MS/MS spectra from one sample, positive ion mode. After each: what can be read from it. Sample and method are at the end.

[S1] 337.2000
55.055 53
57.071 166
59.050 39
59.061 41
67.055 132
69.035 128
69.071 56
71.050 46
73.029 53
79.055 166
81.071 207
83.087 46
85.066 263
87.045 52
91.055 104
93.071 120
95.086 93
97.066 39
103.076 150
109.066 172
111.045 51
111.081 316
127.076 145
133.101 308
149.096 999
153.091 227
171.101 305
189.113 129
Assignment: C19H29O5+; most likely C19H28O5 as [M+H]+. No structure assigned. Eluted at 3.8 min.
Annotated peaks: 55.055: C4H7+; 57.071: C4H9+; 67.055: C5H7+; 69.035: C4H5O+; 69.071: C5H9+; 71.050: C4H7O+; 73.029: C3H5O2+; 79.055: C6H7+; 81.071: C6H9+; 83.087: C6H11+; 85.066: C5H9O+; 87.045: C4H7O2+; 91.055: C7H7+; 93.071: C7H9+; 95.086: C7H11+; 103.076: C5H11O2+; 109.066: C7H9O+; 111.045: C6H7O2+; 111.081: C7H11O+; 127.076: C7H11O2+; 133.101: C10H13+; 149.096: C10H13O+; 153.091: C9H13O2+; 171.101: C9H15O3+; 189.113: C9H17O4+

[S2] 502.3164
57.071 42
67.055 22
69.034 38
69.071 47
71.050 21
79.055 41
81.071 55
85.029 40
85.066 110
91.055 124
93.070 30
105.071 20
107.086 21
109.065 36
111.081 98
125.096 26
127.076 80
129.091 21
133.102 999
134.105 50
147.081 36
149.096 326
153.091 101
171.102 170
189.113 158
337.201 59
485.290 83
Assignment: [M+NH4]+ of C29H40O6; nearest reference CCCc1ccc(C2OC(C(O)CO)C3OC(c4ccc(CCC)cc4)OC(CCC)C3O2)cc1, or a close isomer. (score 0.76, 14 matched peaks). Eluted at 3.9 min.
Annotated peaks: 79.055: C6H7+; 85.066: C5H9O+; 91.055: C7H7+; 105.071: C8H9+; 109.065: C7H9O+; 133.102: C10H13+; 147.081: C10H11O+; 149.096: C10H13O+; 153.091: C9H13O2+; 171.102: C9H15O3+; 189.113: C9H17O4+; 485.290: C29H41O6+

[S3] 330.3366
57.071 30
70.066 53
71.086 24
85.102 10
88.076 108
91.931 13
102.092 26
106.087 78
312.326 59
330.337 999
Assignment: The ion is C20H44NO2+. Eluted at 4.0 min.
Annotated peaks: 57.071: C4H9+; 71.086: C5H11+; 85.102: C6H13+; 312.326: C20H42NO+; 330.337: C20H44NO2+ precursor

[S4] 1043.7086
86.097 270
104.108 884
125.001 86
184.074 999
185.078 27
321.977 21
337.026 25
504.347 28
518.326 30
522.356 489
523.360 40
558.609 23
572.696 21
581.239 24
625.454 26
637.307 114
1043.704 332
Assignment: The ion is C52H105N2O14P2+. Class: Glycerophospholipids. Eluted at 4.2 min.
Annotated peaks: 86.097: C5H12N+; 104.108: C5H14NO+; 125.001: C2H6O4P+; 184.074: C5H15NO4P+; 1043.704: C52H105N2O14P2+ precursor

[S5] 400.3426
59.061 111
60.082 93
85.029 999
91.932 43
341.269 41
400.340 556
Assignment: [M+H]+ of CAR 16:0, C23H45NO4; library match, given at the level the spectrum supports. Branching and the place of the chain on the backbone are not determined. Belongs to acylcarnitine. Eluted at 4.3 min.
Annotated peaks: 60.082: C3H10N+; 85.029: C4H5O2+; 341.269: C20H37O4+; 400.340: C23H46NO4+ precursor

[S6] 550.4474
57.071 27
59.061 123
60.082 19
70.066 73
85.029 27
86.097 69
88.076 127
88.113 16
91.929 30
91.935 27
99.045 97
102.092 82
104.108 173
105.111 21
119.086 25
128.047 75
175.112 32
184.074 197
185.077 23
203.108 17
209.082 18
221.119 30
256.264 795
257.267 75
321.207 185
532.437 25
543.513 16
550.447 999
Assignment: Formula only (level 4): C33H59NO5, [M+H]+. Eluted at 4.3 min.
Annotated peaks: 70.066: C4H8N+; 86.097: C5H12N+; 88.076: C4H10NO+; 99.045: C5H7O2+; 102.092: C5H12NO+; 104.108: C5H14NO+; 256.264: C16H34NO+; 321.207: C19H29O4+; 550.447: C33H60NO5+ precursor

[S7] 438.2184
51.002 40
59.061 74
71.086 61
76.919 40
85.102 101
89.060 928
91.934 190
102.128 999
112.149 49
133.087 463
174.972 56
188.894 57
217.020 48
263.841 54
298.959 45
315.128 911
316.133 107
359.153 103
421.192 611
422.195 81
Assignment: The ion is C21H38Cl2NO4+. Class: Benzene and substituted derivatives. Eluted at 4.3 min.
Annotated peaks: 71.086: C5H11+; 85.102: C6H13+; 174.972: C7H5Cl2O+; 217.020: C10H11Cl2O+; 359.153: C19H29Cl2O2+; 421.192: C21H35Cl2O4+

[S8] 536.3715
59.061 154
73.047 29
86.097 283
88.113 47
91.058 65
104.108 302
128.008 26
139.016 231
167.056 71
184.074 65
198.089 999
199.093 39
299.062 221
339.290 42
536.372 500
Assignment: The ion is C27H55NO7P+. Eluted at 4.4 min.
Annotated peaks: 86.097: C5H12N+; 88.113: C5H14N+; 104.108: C5H14NO+; 139.016: C3H8O4P+; 184.074: C5H15NO4P+; 198.089: C6H17NO4P+; 339.290: C21H39O3+; 536.372: C27H55NO7P+ precursor
Candidates for C27H55NO7P [M]+, with the chance of each: CCCCCCCCC=CCCCCCCCC(=O)OCC(O)COP(=O)(OC)OCC[N+](C)(C)C, p=0.47; CCCCCCCCC=CCCCCCCCC(=O)OC(CO)COP(=O)(OC)OCC[N+](C)(C)C (in silico), p=0.05; something else, p=0.48

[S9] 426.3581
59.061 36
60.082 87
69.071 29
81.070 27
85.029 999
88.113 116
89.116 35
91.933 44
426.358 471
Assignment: Lipid CAR 18:1 (C25H47NO4, [M+H]+), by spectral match. Double-bond position and branching are not determined. (acylcarnitine). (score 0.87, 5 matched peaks). Eluted at 4.5 min.
Annotated peaks: 60.082: C3H10N+; 69.071: C5H9+; 81.070: C6H9+; 85.029: C4H5O2+; 426.358: C25H48NO4+ precursor

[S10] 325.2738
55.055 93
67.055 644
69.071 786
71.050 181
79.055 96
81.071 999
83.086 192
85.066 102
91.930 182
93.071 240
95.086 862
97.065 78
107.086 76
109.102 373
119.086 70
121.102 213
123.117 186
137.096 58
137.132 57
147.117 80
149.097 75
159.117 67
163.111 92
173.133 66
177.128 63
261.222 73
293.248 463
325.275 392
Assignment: The ion is C20H37O3+. Eluted at 4.5 min.
Annotated peaks: 55.055: C4H7+; 67.055: C5H7+; 69.071: C5H9+; 71.050: C4H7O+; 79.055: C6H7+; 81.071: C6H9+; 83.086: C6H11+; 85.066: C5H9O+; 93.071: C7H9+; 95.086: C7H11+; 97.065: C6H9O+; 107.086: C8H11+; 109.102: C8H13+; 119.086: C9H11+; 121.102: C9H13+; 123.117: C9H15+; 137.096: C9H13O+; 137.132: C10H17+; 147.117: C11H15+; 149.097: C10H13O+; 159.117: C12H15+; 163.111: C11H15O+; 173.133: C13H17+; 177.128: C12H17O+; 261.222: C18H29O+; 293.248: C19H33O2+; 325.275: C20H37O3+ precursor

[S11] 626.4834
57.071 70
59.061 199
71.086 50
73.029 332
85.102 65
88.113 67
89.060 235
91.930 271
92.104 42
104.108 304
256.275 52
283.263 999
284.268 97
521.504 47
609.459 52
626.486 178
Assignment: The ion is C32H68NO10+. Class: Fatty Acyls. Eluted at 5.2 min.
Annotated peaks: 57.071: C4H9+; 71.086: C5H11+; 73.029: C3H5O2+; 85.102: C6H13+; 89.060: C4H9O2+; 283.263: C18H35O2+; 609.459: C32H65O10+; 626.486: C32H68NO10+ precursor

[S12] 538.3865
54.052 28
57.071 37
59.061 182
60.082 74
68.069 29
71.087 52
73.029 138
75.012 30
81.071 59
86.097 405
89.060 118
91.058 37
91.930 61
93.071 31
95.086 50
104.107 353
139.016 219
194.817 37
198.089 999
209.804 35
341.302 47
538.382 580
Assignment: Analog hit: LPC 18:0 | [M+H]+ | delta +14.0157 | +CH2. Formula C27H56NO7P, [M+H]+. The formula is firmer than the structure. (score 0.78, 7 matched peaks). Eluted at 5.2 min.
Annotated peaks: 81.071: C6H9+; 86.097: C5H12N+; 93.071: C7H9+; 95.086: C7H11+; 104.107: C5H14NO+; 139.016: C3H8O4P+; 198.089: C6H17NO4P+

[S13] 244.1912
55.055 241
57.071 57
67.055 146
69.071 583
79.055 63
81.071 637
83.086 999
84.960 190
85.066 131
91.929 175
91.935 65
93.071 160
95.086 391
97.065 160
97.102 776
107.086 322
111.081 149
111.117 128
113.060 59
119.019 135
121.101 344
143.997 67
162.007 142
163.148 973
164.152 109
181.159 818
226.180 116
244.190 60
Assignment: C13H26NO3+; most likely C13H25NO3 as [M+H]+. No structure assigned. Class: Fatty Acyls. Eluted at 5.7 min.
Annotated peaks: 55.055: C4H7+; 57.071: C4H9+; 67.055: C5H7+; 69.071: C5H9+; 79.055: C6H7+; 81.071: C6H9+; 83.086: C6H11+; 85.066: C5H9O+; 93.071: C7H9+; 95.086: C7H11+; 97.065: C6H9O+; 97.102: C7H13+; 107.086: C8H11+; 111.081: C7H11O+; 111.117: C8H15+; 113.060: C6H9O2+; 121.101: C9H13+; 163.148: C12H19+; 181.159: C12H21O+; 226.180: C13H24NO2+; 244.190: C13H26NO3+ precursor
Candidates for C13H25NO3 [M+H]+, with the chance of each: 13-amino-13-oxotridecanoic acid, NC(=O)CCCCCCCCCCCC(=O)O (in silico), p=0.13; something else, p=0.87

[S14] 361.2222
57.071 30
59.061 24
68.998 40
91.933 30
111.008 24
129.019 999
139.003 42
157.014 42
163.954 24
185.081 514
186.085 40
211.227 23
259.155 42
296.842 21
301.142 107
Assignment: Tributyl citrate, C18H32O7, [M+H]+, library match (level 2). SMILES CCCCOC(=O)CC(O)(CC(=O)OCCCC)C(=O)OCCCC. Class: Organic acids and derivatives / Carboxylic acids and derivatives. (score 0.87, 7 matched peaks). Eluted at 6.0 min.
Annotated peaks: 57.071: C4H9+; 68.998: C3HO2+; 111.008: C5H3O3+; 129.019: C5H5O4+; 157.014: C6H5O5+; 185.081: C9H13O4+

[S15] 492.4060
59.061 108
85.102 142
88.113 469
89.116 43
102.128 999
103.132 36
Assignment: The ion is C30H54NO4+. Class: Benzene and substituted derivatives. Eluted at 6.4 min.
Annotated peaks: 85.102: C6H13+

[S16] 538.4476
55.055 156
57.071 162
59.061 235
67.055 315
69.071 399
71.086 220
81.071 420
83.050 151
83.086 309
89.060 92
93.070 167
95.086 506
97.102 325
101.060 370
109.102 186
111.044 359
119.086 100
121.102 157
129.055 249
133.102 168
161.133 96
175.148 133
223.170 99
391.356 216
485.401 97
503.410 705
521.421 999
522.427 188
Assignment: Formula C32H56O5 ([M+NH4]+), rings plus double bonds: 5. No structure assigned. Eluted at 6.8 min.
Annotated peaks: 55.055: C4H7+; 57.071: C4H9+; 67.055: C5H7+; 69.071: C5H9+; 71.086: C5H11+; 81.071: C6H9+; 83.050: C5H7O+; 83.086: C6H11+; 93.070: C7H9+; 95.086: C7H11+; 97.102: C7H13+; 101.060: C5H9O2+; 109.102: C8H13+; 111.044: C6H7O2+; 119.086: C9H11+; 121.102: C9H13+; 129.055: C6H9O3+; 133.102: C10H13+; 161.133: C12H17+; 175.148: C13H19+; 223.170: C14H23O2+; 391.356: C26H47O2+; 485.401: C32H53O3+; 503.410: C32H55O4+; 521.421: C32H57O5+

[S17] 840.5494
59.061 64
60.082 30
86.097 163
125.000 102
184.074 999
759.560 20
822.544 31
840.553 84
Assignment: Level 4: C49H79NO8P+. Eluted at 6.9 min.
Annotated peaks: 86.097: C5H12N+; 125.000: C2H6O4P+; 184.074: C5H15NO4P+; 840.553: C49H79NO8P+ precursor

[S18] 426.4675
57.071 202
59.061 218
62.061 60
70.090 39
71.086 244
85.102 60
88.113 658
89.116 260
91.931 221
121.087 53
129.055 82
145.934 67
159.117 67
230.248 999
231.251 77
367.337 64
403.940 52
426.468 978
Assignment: The ion is C28H60NO+. Eluted at 7.2 min.
Annotated peaks: 57.071: C4H9+; 62.061: C2H8NO+; 71.086: C5H11+; 85.102: C6H13+; 88.113: C5H14N+; 230.248: C14H32NO+; 426.468: C28H60NO+ precursor

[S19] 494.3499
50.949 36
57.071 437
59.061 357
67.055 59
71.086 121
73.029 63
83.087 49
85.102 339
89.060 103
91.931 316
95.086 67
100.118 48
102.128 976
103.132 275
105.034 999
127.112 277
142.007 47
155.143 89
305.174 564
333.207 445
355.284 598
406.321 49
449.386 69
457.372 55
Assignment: The ion is C28H48NO6+. Class: Glycerolipids. Eluted at 7.4 min.
Annotated peaks: 57.071: C4H9+; 67.055: C5H7+; 71.086: C5H11+; 73.029: C3H5O2+; 83.087: C6H11+; 85.102: C6H13+; 95.086: C7H11+; 105.034: C7H5O+; 127.112: C8H15O+; 155.143: C10H19O+; 305.174: C18H25O4+; 333.207: C20H29O4+; 355.284: C21H39O4+; 406.321: C21H44NO6+

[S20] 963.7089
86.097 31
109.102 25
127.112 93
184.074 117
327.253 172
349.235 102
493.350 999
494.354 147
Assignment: The ion is C54H100NaO12+. Class: Glycerolipids. Eluted at 8.8 min.
Annotated peaks: 127.112: C8H15O+; 349.235: C19H34NaO4+

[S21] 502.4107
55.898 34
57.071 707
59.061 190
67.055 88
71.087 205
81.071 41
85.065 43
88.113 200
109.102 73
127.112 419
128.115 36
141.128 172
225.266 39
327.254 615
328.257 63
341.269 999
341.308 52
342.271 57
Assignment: The ion is C28H56NO6+. Eluted at 9.6 min.
Annotated peaks: 57.071: C4H9+; 67.055: C5H7+; 71.087: C5H11+; 81.071: C6H9+; 85.065: C5H9O+; 109.102: C8H13+; 127.112: C8H15O+; 141.128: C9H17O+; 327.254: C19H35O4+; 341.269: C20H37O4+; 341.308: C21H41O3+

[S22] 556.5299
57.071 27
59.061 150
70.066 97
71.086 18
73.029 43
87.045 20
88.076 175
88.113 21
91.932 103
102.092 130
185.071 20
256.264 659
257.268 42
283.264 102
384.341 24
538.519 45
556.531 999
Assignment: Best ion formula, uncertain: C34H70NO4+. Class: Fatty Acyls. Eluted at 10.1 min.
Annotated peaks: 57.071: C4H9+; 73.029: C3H5O2+; 256.264: C16H34NO+; 283.264: C18H35O2+; 538.519: C34H68NO3+; 556.531: C34H70NO4+ precursor

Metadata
Species: Homo sapiens
Acquired on: Q-Exactive
Preparation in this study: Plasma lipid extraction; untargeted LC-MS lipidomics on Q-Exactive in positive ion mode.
Material: plasma
Method: positive mode LC-MS, Q-Exactive
Clinical group: early-stage lung cancer
Study: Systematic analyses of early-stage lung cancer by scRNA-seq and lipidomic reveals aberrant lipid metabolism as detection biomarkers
